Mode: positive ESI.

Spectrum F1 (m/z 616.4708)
(115.0763, 13) [C6H11O2+],(117.0921, 100) [C6H13O2+],(169.8639, 3),(175.1347, 30) [C9H19O3+],(201.0317, 3),(233.1762, 11) [C12H25O4+],(271.2046, 2),(344.9552, 2),(349.8125, 3),(396.4037, 3)
-> PPG (10), CC(O)COC(C)COC(C)COC(C)COC(C)COC(C)COC(C)COC(C)COC(C)COC(C)CO or a close isomer (C30H62O11, [M+NH4]+). (p = 0.92). Retention time: 157 s.
Ranked candidates for C30H62O11 [M+NH4]+: PPG (10), CC(O)COC(C)COC(C)COC(C)COC(C)COC(C)COC(C)COC(C)COC(C)COC(C)CO (35%) | CC(O)COC(C)COC(C)COC(C)COC(C)COCC(C)OCC(C)OCC(C)OCC(C)OCC(C)O (10%) | none of these (55%)

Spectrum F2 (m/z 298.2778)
(95.0867, 62) [C7H11+],(97.1024, 76) [C7H13+],(109.1025, 52) [C8H13+],(141.1290, 56) [C9H17O+],(155.1449, 83) [C10H19O+],(245.2293, 98) [C18H29+ (loss of 2 H2O + NH3)],(253.2557, 91) [C17H33O+ (loss of CH3NO)],(263.2400, 100) [C18H31O+ (loss of H2O + NH3)],(281.2508, 92) [C18H33O2+ (loss of NH3)],(298.2778, 64) [C18H36NO2+ (precursor)]
-> Ion formula C18H36NO2+; adduct and structure open. (p = 0.98). Retention time: 306 s.

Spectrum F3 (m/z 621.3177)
(215.1453, 10) [C15H19O+],(223.0544, 11),(271.2085, 20) [C19H27O+],(279.1172, 18),(335.1806, 14),(433.1586, 22) [C19H31O7P2+],(453.1273, 12) [C21H27O7P2+],(509.1902, 32) [C25H35O7P2+],(565.2535, 4) [C29H43O7P2+ (loss of C4H8)],(621.3167, 100) [C33H51O7P2+ (precursor)]
-> C33H51O7P2+; most likely C33H50O7P2 as [M+H]+. No structure assigned. (p = 0.96). Retention time: 753 s.
Ranked candidates for C33H50O7P2 [M+H]+: CC(C)(C)c1ccc(OP2OCC3(CO2)COP(=O)(Oc2ccc(C(C)(C)C)cc2C(C)(C)C)OC3)c(C(C)(C)C)c1 (30%) | CC(C)(C)c1ccc(OP2(=O)OCC3(CO2)COP(=O)(c2ccc(C(C)(C)C)cc2C(C)(C)C)OC3)c(C(C)(C)C)c1 (in silico) (4%) | none of these (66%)

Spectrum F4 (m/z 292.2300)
(257.1932, 12) [C18H25O+ (loss of H2O + NH3)],(274.2193, 15) [C18H28NO+ (loss of H2O)],(275.2037, 100) [C18H27O2+ (loss of NH3)]
-> Ion formula C18H30NO2+; adduct and structure open. (p = 1.00). Retention time: 17 s.

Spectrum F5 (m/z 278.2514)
(95.0867, 18) [C7H11+],(109.1025, 16) [C8H13+],(123.1182, 15) [C9H15+],(137.1340, 11) [C10H17+],(149.1341, 11) [C11H17+],(163.1500, 11) [C12H19+],(177.1658, 9) [C13H21+],(243.2135, 35) [C18H27+ (loss of H2O + NH3)],(261.2242, 84) [C18H29O+ (loss of NH3)],(278.2511, 100) [C18H32NO+ (precursor)]
-> Ion formula C18H32NO+; adduct and structure open. (p = 0.98). Retention time: 284 s.

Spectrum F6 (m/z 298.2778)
(95.0866, 66) [C7H11+],(97.1023, 82) [C7H13+],(109.1024, 54) [C8H13+],(111.1182, 54) [C8H15+],(155.1448, 67) [C10H19O+],(245.2292, 100) [C18H29+ (loss of 2 H2O + NH3)],(253.2555, 68) [C17H33O+ (loss of CH3NO)],(263.2398, 100) [C18H31O+ (loss of H2O + NH3)],(281.2506, 79) [C18H33O2+ (loss of NH3)],(298.2775, 61) [C18H36NO2+ (precursor)]
-> Ion formula C18H36NO2+; adduct and structure open. (p = 0.98). Retention time: 96 s.
Ranked candidates for C18H35NO2 [M+H]+: 10-oxooctadecanamide, CCCCCCCCC(=O)CCCCCCCCC(N)=O (25%) | 8-(3-octyloxiran-2-yl)octanamide, CCCCCCCCC1OC1CCCCCCCC(N)=O (8%) | none of these (67%)

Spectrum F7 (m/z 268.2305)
(99.0815, 35) [C6H11O+],(119.0868, 26) [C9H11+],(135.1183, 35) [C10H15+],(137.0976, 10) [C9H13O+],(153.1289, 17) [C10H17O+],(167.1448, 16) [C11H19O+],(215.1813, 15) [C16H23+ (loss of 2 H2O + NH3)],(233.1923, 44) [C16H25O+ (loss of H2O + NH3)],(251.2033, 100) [C16H27O2+ (loss of NH3)],(268.2289, 45) [C16H30NO2+ (precursor)]
-> Ion formula C16H30NO2+; adduct and structure open. (p = 0.99). Retention time: 185 s.

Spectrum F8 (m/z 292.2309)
(177.1296, 1),(219.1767, 1),(229.1979, 1),(239.1823, 1),(247.2087, 1),(257.1931, 4) [C18H25O+ (loss of H2O + NH3)],(274.2201, 1) [C18H28NO+ (loss of H2O)],(275.2039, 23) [C18H27O2+ (loss of NH3)],(292.2304, 100) [C18H30NO2+ (precursor)]
-> Ion formula C18H30NO2+; adduct and structure open. (p = 1.00). Retention time: 82 s.

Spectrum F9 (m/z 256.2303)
(95.0866, 32) [C7H11+],(97.1022, 30) [C7H13+],(109.1024, 36) [C8H13+],(113.0973, 96) [C7H13O+],(193.1968, 35) [C14H25+ (loss of CH5NO2)],(203.1814, 75) [C15H23+ (loss of 2 H2O + NH3)],(211.2077, 45) [C14H27O+ (loss of CH3NO)],(221.1922, 60) [C15H25O+ (loss of H2O + NH3)],(239.2030, 100) [C15H27O2+ (loss of NH3)],(256.2290, 56) [C15H30NO2+ (precursor)]
-> Ion formula C15H30NO2+; adduct and structure open. (p = 0.99). Retention time: 151 s.

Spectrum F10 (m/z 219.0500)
(95.0502, 6) [C6H7O+],(105.0458, 7),(141.0018, 55) [C6H5O2S+ (loss of C6H6)],(177.0927, 1),(201.1302, 1),(219.0496, 100) [C12H11O2S+ (precursor)]
-> C12H11O2S+; most likely C12H10O2S as [M+H]+. No structure assigned. Class: Benzene and substituted derivatives. (p = 0.98). Retention time: 106 s.
Ranked candidates for C12H10O2S [M+H]+: Diphenylsulfone, O=S(=O)(c1ccccc1)c1ccccc1 (44%) | none of these (56%)

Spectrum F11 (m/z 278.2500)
(95.0866, 5) [C7H11+],(109.1024, 8) [C8H13+],(123.1182, 6) [C9H15+],(135.1181, 4) [C10H15+],(149.1344, 5) [C11H17+],(163.1497, 4) [C12H19+],(243.2138, 17) [C18H27+ (loss of H2O + NH3)],(246.1234, 30),(261.2245, 54) [C18H29O+ (loss of NH3)],(278.2520, 100) [C18H32NO+ (precursor)]
-> Ion formula C18H32NO+; adduct and structure open. (p = 1.00). Retention time: 225 s.

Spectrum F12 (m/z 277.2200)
(95.0503, 6) [C6H7O+],(109.1025, 6) [C8H13+],(135.1182, 4) [C10H15+],(165.1293, 20) [C11H17O+],(207.1402, 8) [C13H19O2+ (loss of C5H10)],(242.2009, 5),(249.2242, 11) [C17H29O+ (loss of CO)],(259.2087, 8) [C18H27O+ (loss of H2O)],(260.2122, 12),(277.2165, 100) [C18H29O2+ (precursor)]
-> Ion formula C18H29O2+; adduct and structure open. (p = 1.00). Retention time: 155 s.

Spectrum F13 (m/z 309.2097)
(115.0401, 25) [C5H7O3+],(175.1135, 30) [C12H15O+],(179.1084, 19) [C11H15O2+],(193.1242, 60) [C12H17O2+],(197.0829, 18) [C10H13O4+],(221.1196, 72) [C13H17O3+ (loss of C5H12O)],(249.1875, 43) [C16H25O2+ (loss of C2H4O2)],(253.1461, 100) [C14H21O4+ (loss of C4H8)],(277.1825, 39) [C17H25O3+ (loss of CH4O)],(309.2075, 43) [C18H29O4+ (precursor)]
-> C18H29O4+; most likely C18H28O4 as [M+H]+. No structure assigned. (p = 0.90). Retention time: 647 s.

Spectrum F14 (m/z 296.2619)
(95.0867, 22) [C7H11+],(109.1025, 15) [C8H13+],(121.1026, 11) [C9H13+],(139.1133, 13) [C9H15O+],(233.2291, 10) [C17H29+ (loss of CH5NO2)],(243.2137, 10) [C18H27+ (loss of 2 H2O + NH3)],(251.2400, 13) [C17H31O+ (loss of CH3NO)],(261.2244, 25) [C18H29O+ (loss of H2O + NH3)],(279.2353, 100) [C18H31O2+ (loss of NH3)],(296.2619, 20) [C18H34NO2+ (precursor)]
-> Ion formula C18H34NO2+; adduct and structure open. (p = 1.00). Retention time: 384 s.

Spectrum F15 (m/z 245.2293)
(119.0868, 7) [C9H11+],(121.1023, 5) [C9H13+],(133.1025, 14) [C10H13+],(147.1183, 12) [C11H15+ (loss of C7H14)],(149.1339, 5) [C11H17+ (loss of C7H12)],(161.1340, 14) [C12H17+ (loss of C6H12)],(163.1498, 5) [C12H19+ (loss of C6H10)],(175.1498, 9) [C13H19+ (loss of C5H10)],(189.1655, 7) [C14H21+ (loss of C4H8)],(245.2289, 100) [C18H29+ (precursor)]
-> Ion formula C18H29+; adduct and structure open. (p = 0.92). Retention time: 61 s.

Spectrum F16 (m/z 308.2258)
(99.0816, 3),(123.0816, 2),(175.1138, 2),(193.1243, 100) [C12H17O2+],(205.1246, 4),(210.1512, 24) [C12H20NO2+ (loss of C6H10O)],(263.2035, 2),(273.1879, 3),(291.1988, 20) [C18H27O3+ (loss of NH3)],(308.2248, 7) [C18H30NO3+ (precursor)]
-> Ion formula C18H30NO3+; adduct and structure open. (p = 0.97). Retention time: 356 s.

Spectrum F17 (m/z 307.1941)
(115.0404, 64) [C5H7O3+],(170.1195, 53),(191.1089, 55) [C12H15O2+],(192.1405, 39),(209.1672, 36),(219.1041, 66) [C13H15O3+ (loss of C5H12O)],(247.1723, 100) [C16H23O2+ (loss of C2H4O2)],(275.1675, 62) [C17H23O3+ (loss of CH4O)],(290.2150, 51),(307.1944, 21) [C18H27O4+ (precursor)]
-> Ion formula C18H27O4+; adduct and structure open. (p = 0.99). Retention time: 401 s.

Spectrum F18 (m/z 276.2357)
(121.1025, 10) [C9H13+],(135.1183, 19) [C10H15+],(147.1184, 17) [C11H15+],(149.1340, 17) [C11H17+],(161.1342, 22) [C12H17+],(163.1498, 7) [C12H19+],(175.1499, 12) [C13H19+],(241.1977, 26) [C18H25+ (loss of H2O + NH3)],(259.2084, 59) [C18H27O+ (loss of NH3)],(276.2351, 100) [C18H30NO+ (precursor)]
-> Ion formula C18H30NO+; adduct and structure open. (p = 0.98). Retention time: 97 s.

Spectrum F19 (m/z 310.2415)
(95.0867, 12) [C7H11+],(109.1022, 9) [C8H13+],(247.2070, 11) [C17H27O+ (loss of CH5NO2)],(261.2238, 9),(265.2191, 11) [C17H29O2+ (loss of CH3NO)],(275.2033, 47) [C18H27O2+ (loss of H2O + NH3)],(278.2514, 27),(292.2302, 59) [C18H30NO2+ (loss of H2O)],(293.2141, 100) [C18H29O3+ (loss of NH3)],(310.2401, 75) [C18H32NO3+ (precursor)]
-> Ion formula C18H32NO3+; adduct and structure open. (p = 0.98). Retention time: 111 s.

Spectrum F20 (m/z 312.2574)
(109.1019, 8) [C8H13+],(135.1187, 9) [C10H15+],(165.1280, 10) [C11H17O+],(170.1184, 10) [C9H16NO2+],(179.1440, 12) [C12H19O+],(259.2083, 19) [C18H27O+ (loss of 2 H2O + NH3)],(277.2193, 100) [C18H29O2+ (loss of H2O + NH3)],(294.2467, 25) [C18H32NO2+ (loss of H2O)],(295.2307, 31) [C18H31O3+ (loss of NH3)],(312.2611, 11)
-> Ion formula C18H34NO3+; adduct and structure open. (p = 1.00). Retention time: 351 s.

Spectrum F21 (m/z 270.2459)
(95.0867, 63) [C7H11+],(97.1023, 20) [C7H13+],(109.1024, 60) [C8H13+],(111.1182, 24) [C8H15+],(123.1182, 41) [C9H15+],(137.1340, 29) [C10H17+],(207.2131, 62) [C15H27+ (loss of CH5NO2)],(217.1975, 83) [C16H25+ (loss of 2 H2O + NH3)],(235.2082, 85) [C16H27O+ (loss of H2O + NH3)],(270.2457, 100) [C16H32NO2+ (precursor)]
-> Ion formula C16H32NO2+; adduct and structure open. (p = 0.99). Retention time: 723 s.

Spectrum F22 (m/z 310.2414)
(113.0974, 16) [C7H13O+],(163.1136, 15) [C11H15O+],(165.1292, 10) [C11H17O+],(223.1353, 13) [C13H19O3+ (loss of C5H13N)],(247.2085, 35) [C17H27O+ (loss of CH5NO2)],(265.2190, 20) [C17H29O2+ (loss of CH3NO)],(275.2036, 47) [C18H27O2+ (loss of H2O + NH3)],(292.2298, 12) [C18H30NO2+ (loss of H2O)],(293.2144, 100) [C18H29O3+ (loss of NH3)],(310.2402, 10) [C18H32NO3+ (precursor)]
-> Ion formula C18H32NO3+; adduct and structure open. (p = 1.00). Retention time: 384 s.

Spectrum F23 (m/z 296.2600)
(95.0867, 17) [C7H11+],(99.0817, 6) [C6H11O+],(109.1025, 11) [C8H13+],(123.1183, 7) [C9H15+],(147.1186, 11) [C11H15+],(181.1607, 5) [C12H21O+],(243.2136, 8) [C18H27+ (loss of 2 H2O + NH3)],(261.2243, 16) [C18H29O+ (loss of H2O + NH3)],(279.2352, 100) [C18H31O2+ (loss of NH3)],(296.2618, 25) [C18H34NO2+ (precursor)]
-> Ion formula C18H34NO2+; adduct and structure open. (p = 0.91). Retention time: 320 s.

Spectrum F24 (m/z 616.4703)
(99.0816, 6) [C6H11O+],(115.0764, 11) [C6H11O2+],(117.0922, 100) [C6H13O2+],(133.0877, 2),(145.0874, 2),(157.1236, 2),(175.1345, 33) [C9H19O3+],(233.1772, 10) [C12H25O4+],(443.8505, 2),(457.1382, 2)
-> PPG (10), CC(O)COC(C)COC(C)COC(C)COC(C)COC(C)COC(C)COC(C)COC(C)COC(C)CO or a close isomer (C30H62O11, [M+NH4]+). (p = 0.93). Retention time: 97 s.
Ranked candidates for C30H62O11 [M+NH4]+: PPG (10), CC(O)COC(C)COC(C)COC(C)COC(C)COC(C)COC(C)COC(C)COC(C)COC(C)CO (24%) | CC(O)COC(C)COC(C)COC(C)COC(C)COCC(C)OCC(C)OCC(C)OCC(C)OCC(C)O (10%) | none of these (66%)

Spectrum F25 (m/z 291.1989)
(159.0823, 3),(159.1186, 3),(161.0978, 2),(183.1187, 6),(201.1296, 6) [C14H17O+ (loss of C4H10O2)],(217.1610, 3),(231.1767, 2),(249.1876, 84) [C16H25O2+ (loss of C2H2O)],(259.1721, 5) [C17H23O2+ (loss of CH4O)],(291.1986, 100) [C18H27O3+ (precursor)]
-> Ion formula C18H27O3+; adduct and structure open. (p = 1.00). Retention time: 652 s.

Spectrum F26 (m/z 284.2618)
(95.0867, 27) [C7H11+],(97.1023, 25) [C7H13+],(109.1024, 34) [C8H13+],(123.1182, 37) [C9H15+],(141.1289, 100) [C9H17O+],(221.2288, 24) [C16H29+ (loss of CH5NO2)],(231.2132, 54) [C17H27+ (loss of 2 H2O + NH3)],(239.2396, 44) [C16H31O+ (loss of CH3NO)],(249.2240, 56) [C17H29O+ (loss of H2O + NH3)],(267.2347, 68) [C17H31O2+ (loss of NH3)]
-> Ion formula C17H34NO2+; adduct and structure open. (p = 1.00). Retention time: 878 s.

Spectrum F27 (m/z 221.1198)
(111.0453, 1),(125.0611, 2) [C7H9O2+ (loss of C6H8O)],(133.1027, 1) [C10H13+ (loss of C3H4O3)],(137.0612, 8) [C8H9O2+ (loss of C5H8O)],(151.1135, 3) [C10H15O+ (loss of C3H2O2)],(165.0565, 16) [C9H9O3+ (loss of C4H8)],(175.1137, 2) [C12H15O+ (loss of CH2O2)],(193.1244, 17) [C12H17O2+ (loss of CO)],(221.1198, 100) [C13H17O3+ (precursor)]
-> C13H17O3+; most likely C13H16O3 as [M+H]+. No structure assigned. (p = 0.95). Retention time: 589 s.
Ranked candidates for C13H16O3 [M+H]+: 8-methoxy-2,2-dimethyl-3,4-dihydrochromene-6-carbaldehyde, COc1cc(C=O)cc2c1OC(C)(C)CC2 (11%) | 7-methoxy-2,2-dimethyl-3,4-dihydrochromene-6-carbaldehyde, COc1cc2c(cc1C=O)CCC(C)(C)O2 (4%) | 2-hydroxy-4-methoxy-5-(2-methylbut-3-en-2-yl)benzaldehyde, C=CC(C)(C)c1cc(C=O)c(O)cc1OC (3%) | none of these (82%)

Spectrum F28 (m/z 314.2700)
(121.1025, 14) [C9H13+],(177.1650, 11),(181.1602, 12) [C12H21O+],(233.2292, 13) [C17H29+ (loss of CH7NO3)],(243.2133, 25) [C18H27+ (loss of H9NO3)],(261.2240, 70) [C18H29O+ (loss of 2 H2O + NH3)],(278.2511, 31) [C18H32NO+ (loss of 2 H2O)],(279.2348, 100) [C18H31O2+ (loss of H2O + NH3)],(296.2614, 45) [C18H34NO2+ (loss of H2O)],(314.2716, 15) [C18H36NO3+ (precursor)]
-> Ion formula C18H36NO3+; adduct and structure open. (p = 1.00). Retention time: 334 s.

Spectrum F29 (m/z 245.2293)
(119.0869, 7) [C9H11+],(121.1025, 6) [C9H13+],(133.1027, 13) [C10H13+],(147.1185, 12) [C11H15+ (loss of C7H14)],(149.1342, 5) [C11H17+ (loss of C7H12)],(161.1343, 14) [C12H17+ (loss of C6H12)],(163.1500, 7) [C12H19+ (loss of C6H10)],(175.1500, 10) [C13H19+ (loss of C5H10)],(189.1658, 6) [C14H21+ (loss of C4H8)],(245.2292, 100) [C18H29+ (precursor)]
-> Ion formula C18H29+; adduct and structure open. (p = 0.92). Retention time: 767 s.

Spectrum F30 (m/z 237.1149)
(111.0454, 10) [C6H7O2+],(111.0817, 5) [C7H11O+],(116.9693, 22),(153.0564, 17) [C8H9O3+ (loss of C5H8O)],(181.0516, 44) [C9H9O4+ (loss of C4H8)],(191.1088, 17) [C12H15O2+ (loss of CH2O2)],(195.0384, 18),(209.1196, 64) [C12H17O3+ (loss of CO)],(219.1040, 11) [C13H15O3+ (loss of H2O)],(237.1148, 100) [C13H17O4+ (precursor)]
-> Ion formula C13H17O4+; adduct and structure open. (p = 1.00). Retention time: 555 s.

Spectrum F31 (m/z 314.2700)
(135.1175, 26) [C10H15+],(141.1274, 35) [C9H17O+],(157.1239, 56) [C9H17O2+],(158.1268, 74),(202.9235, 43),(255.8922, 71),(261.2236, 72) [C18H29O+ (loss of 2 H2O + NH3)],(278.2525, 28) [C18H32NO+ (loss of 2 H2O)],(279.2352, 100) [C18H31O2+ (loss of H2O + NH3)],(296.2601, 34) [C18H34NO2+ (loss of H2O)]
-> Ion formula C18H36NO3+; adduct and structure open. (p = 0.93). Retention time: 165 s.

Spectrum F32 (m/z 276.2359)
(135.1183, 12) [C10H15+],(147.1185, 15) [C11H15+],(149.1341, 12) [C11H17+],(159.1186, 13) [C12H15+],(161.1344, 19) [C12H17+],(175.1500, 16) [C13H19+],(220.1355, 13),(241.1978, 31) [C18H25+ (loss of H2O + NH3)],(259.2085, 70) [C18H27O+ (loss of NH3)],(276.2352, 100) [C18H30NO+ (precursor)]
-> Ion formula C18H30NO+; adduct and structure open. (p = 0.98). Retention time: 6 s.

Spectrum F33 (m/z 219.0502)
(95.0502, 18) [C6H7O+],(105.0459, 22),(141.0020, 100) [C6H5O2S+ (loss of C6H6)],(177.0927, 1),(201.1295, 5),(203.1452, 1),(219.0498, 92) [C12H11O2S+ (precursor)]
-> C12H11O2S+; most likely C12H10O2S as [M+H]+. No structure assigned. (p = 0.98). Retention time: 43 s.
Ranked candidates for C12H10O2S [M+H]+: Diphenylsulfone, O=S(=O)(c1ccccc1)c1ccccc1 (44%) | none of these (56%)

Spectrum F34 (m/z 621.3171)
(215.1453, 9) [C15H19O+],(223.0542, 10),(271.2085, 20) [C19H27O+],(279.1173, 17),(335.1805, 14),(433.1587, 22) [C19H31O7P2+],(453.1277, 12) [C21H27O7P2+],(509.1904, 28) [C25H35O7P2+],(565.2533, 5) [C29H43O7P2+ (loss of C4H8)],(621.3165, 100) [C33H51O7P2+ (precursor)]
-> C33H51O7P2+; most likely C33H50O7P2 as [M+H]+. No structure assigned. (p = 0.96). Retention time: 421 s.
Ranked candidates for C33H50O7P2 [M+H]+: CC(C)(C)c1ccc(OP2OCC3(CO2)COP(=O)(Oc2ccc(C(C)(C)C)cc2C(C)(C)C)OC3)c(C(C)(C)C)c1 (30%) | CC(C)(C)c1ccc(OP2(=O)OCC3(CO2)COP(=O)(c2ccc(C(C)(C)C)cc2C(C)(C)C)OC3)c(C(C)(C)C)c1 (in silico) (4%) | none of these (66%)

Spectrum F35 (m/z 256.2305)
(97.1023, 43) [C7H13+],(99.0815, 70) [C6H11O+],(111.1181, 30) [C8H15+],(123.1182, 35) [C9H15+],(193.1968, 31) [C14H25+ (loss of CH5NO2)],(203.1815, 100) [C15H23+ (loss of 2 H2O + NH3)],(211.2077, 87) [C14H27O+ (loss of CH3NO)],(221.1921, 61) [C15H25O+ (loss of H2O + NH3)],(239.2029, 82) [C15H27O2+ (loss of NH3)],(256.2291, 77) [C15H30NO2+ (precursor)]
-> Ion formula C15H30NO2+; adduct and structure open. (p = 0.98). Retention time: 26 s.

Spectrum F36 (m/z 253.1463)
(115.0402, 16) [C5H7O3+],(121.1026, 3),(133.1026, 5) [C10H13+],(165.0564, 12) [C9H9O3+ (loss of C5H12O)],(175.1136, 3),(179.1085, 4) [C11H15O2+ (loss of C3H6O2)],(193.1243, 36) [C12H17O2+ (loss of C2H4O2)],(197.0829, 3),(221.1196, 100) [C13H17O3+ (loss of CH4O)],(253.1458, 36) [C14H21O4+ (precursor)]
-> C14H21O4+; most likely C14H20O4 as [M+H]+. No structure assigned. (p = 0.96). Retention time: 701 s.
Ranked candidates for C14H20O4 [M+H]+: COC(=O)CCC(=O)C1=C(C)C(=O)CCC1(C)C (in silico) (9%) | COC(=O)C1(C)CC2C(=O)CC1(C)C(=O)C2(C)C (7%) | none of these (84%)

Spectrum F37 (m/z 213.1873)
(97.1021, 1),(101.0610, 1),(103.0765, 7) [C5H11O2+],(117.0922, 2),(121.1025, 1),(123.1182, 13) [C9H15+ (loss of C4H10O2)],(139.1132, 2),(141.1289, 45) [C9H17O+ (loss of C4H8O)],(159.1397, 100) [C9H19O2+ (loss of C4H6)],(213.1871, 74) [C13H25O2+ (precursor)]
-> Ion formula C13H25O2+; adduct and structure open. Class: Fatty Acyls. (p = 0.97). Retention time: 697 s.

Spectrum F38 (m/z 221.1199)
(137.0611, 3) [C8H9O2+ (loss of C5H8O)],(142.9981, 1),(161.0978, 2) [C11H13O+ (loss of C2H4O2)],(165.0564, 18) [C9H9O3+ (loss of C4H8)],(175.1136, 6) [C12H15O+ (loss of CH2O2)],(179.1086, 1) [C11H15O2+ (loss of C2H2O)],(193.1033, 8),(193.1243, 19) [C12H17O2+ (loss of CO)],(203.1090, 2) [C13H15O2+ (loss of H2O)],(221.1197, 100) [C13H17O3+ (precursor)]
-> C13H17O3+; most likely C13H16O3 as [M+H]+. No structure assigned. (p = 0.92). Retention time: 477 s.
Ranked candidates for C13H16O3 [M+H]+: 8-methoxy-2,2-dimethyl-3,4-dihydrochromene-6-carbaldehyde, COc1cc(C=O)cc2c1OC(C)(C)CC2 (10%) | 7-methoxy-2,2-dimethyl-3,4-dihydrochromene-6-carbaldehyde, COc1cc2c(cc1C=O)CCC(C)(C)O2 (4%) | 2-hydroxy-4-methoxy-5-(2-methylbut-3-en-2-yl)benzaldehyde, C=CC(C)(C)c1cc(C=O)c(O)cc1OC (3%) | none of these (83%)

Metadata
Species: Mus musculus
Acquired on: LTQ Orbitrap Velos
Preparation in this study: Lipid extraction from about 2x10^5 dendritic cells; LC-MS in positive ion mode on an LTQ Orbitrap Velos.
Sample metadata: time: 0 h; treatment: untreated; material: dendritic cells; method: lipidomics, positive mode, LTQ Orbitrap Velos
Study: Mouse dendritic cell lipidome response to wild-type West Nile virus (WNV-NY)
Keywords: omics, proteomics, West Nile virus
